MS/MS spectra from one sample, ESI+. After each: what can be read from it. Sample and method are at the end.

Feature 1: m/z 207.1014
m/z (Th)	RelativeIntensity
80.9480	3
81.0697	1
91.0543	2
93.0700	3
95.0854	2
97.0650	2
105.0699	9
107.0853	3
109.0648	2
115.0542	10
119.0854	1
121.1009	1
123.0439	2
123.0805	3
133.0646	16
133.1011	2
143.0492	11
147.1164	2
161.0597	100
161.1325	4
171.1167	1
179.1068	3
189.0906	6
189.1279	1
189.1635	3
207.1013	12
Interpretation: The ion is C12H15O3+. Confidence 1.00. Observed at 3.4 min.
Peak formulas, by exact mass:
  m/z 105.0699 C8H9+
  m/z 115.0542 C9H7+
  m/z 133.0646 C9H9O+
  m/z 143.0492 C10H7O+
  m/z 161.0597 C10H9O2+
  m/z 189.0906 C12H13O2+
  m/z 207.1013 C12H15O3+ (precursor)

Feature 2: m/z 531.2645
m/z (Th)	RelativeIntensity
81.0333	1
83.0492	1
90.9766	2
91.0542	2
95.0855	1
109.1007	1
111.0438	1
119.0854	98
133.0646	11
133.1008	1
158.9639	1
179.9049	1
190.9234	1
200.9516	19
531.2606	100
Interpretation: C22H43O14+ fits the precursor and fragments; [M+H]+ of C22H42O14. Structure not assigned. Observed at 6.7 min.
Peak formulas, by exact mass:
  m/z 119.0854 C9H11+
  m/z 133.0646 C9H9O+
  m/z 200.9516 C2HO11+
  m/z 531.2606 C22H43O14+ (precursor)

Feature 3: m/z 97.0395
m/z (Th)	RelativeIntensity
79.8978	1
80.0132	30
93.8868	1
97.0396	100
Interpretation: C4H5N2O+; most likely C4H4N2O as [M+H]+. No structure assigned. Confidence 0.94. Observed at 5.4 min.
Peak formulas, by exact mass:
  m/z 80.0132 C4H2NO+
  m/z 97.0396 C4H5N2O+ (precursor)
Structure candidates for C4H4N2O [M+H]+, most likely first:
  Pyrimidone, Oc1ncccn1: 0.28
  other: 0.72

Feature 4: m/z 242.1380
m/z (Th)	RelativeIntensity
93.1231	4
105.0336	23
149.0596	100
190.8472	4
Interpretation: The ion is C12H20NO4+. Confidence 0.94. Observed at 2.7 min.
Peak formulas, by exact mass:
  m/z 105.0336 C7H5O+
  m/z 149.0596 C9H9O2+
Structure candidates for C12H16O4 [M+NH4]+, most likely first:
  2-(2-methoxyethoxy)ethyl benzoate, COCCOCCOC(=O)c1ccccc1: 0.14
  2-(ethoxymethoxy)ethyl benzoate, CCOCOCCOC(=O)c1ccccc1: 0.05
  other: 0.81

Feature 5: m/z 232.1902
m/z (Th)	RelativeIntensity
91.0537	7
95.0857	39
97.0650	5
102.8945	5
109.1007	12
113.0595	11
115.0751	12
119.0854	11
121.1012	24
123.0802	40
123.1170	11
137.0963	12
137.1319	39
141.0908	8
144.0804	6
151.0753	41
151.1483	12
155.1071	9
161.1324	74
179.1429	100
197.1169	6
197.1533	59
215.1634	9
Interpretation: C12H26NO3+; most likely C12H22O3 as [M+NH4]+. No structure assigned. Confidence 0.98. Observed at 2.9 min.
Peak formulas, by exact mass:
  m/z 91.0537 C7H7+
  m/z 95.0857 C7H11+
  m/z 97.0650 C6H9O+
  m/z 109.1007 C8H13+
  m/z 113.0595 C6H9O2+
  m/z 115.0751 C6H11O2+
  m/z 119.0854 C9H11+
  m/z 121.1012 C9H13+
  m/z 123.0802 C8H11O+
  m/z 123.1170 C9H15+
  m/z 137.0963 C9H13O+
  m/z 137.1319 C10H17+
  m/z 151.1483 C11H19+
  m/z 155.1071 C9H15O2+
  m/z 161.1324 C12H17+
  m/z 179.1429 C12H19O+
  m/z 197.1533 C12H21O2+
  m/z 215.1634 C12H23O3+

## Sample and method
Source: Homo sapiens
Mass spectrometer: Q Exactive
Clinical group: no disease reported
Material: tooth powder
Method: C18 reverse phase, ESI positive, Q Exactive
Extract: methanol-water (1:1)
Study: phase2 1000 teeth
Accession: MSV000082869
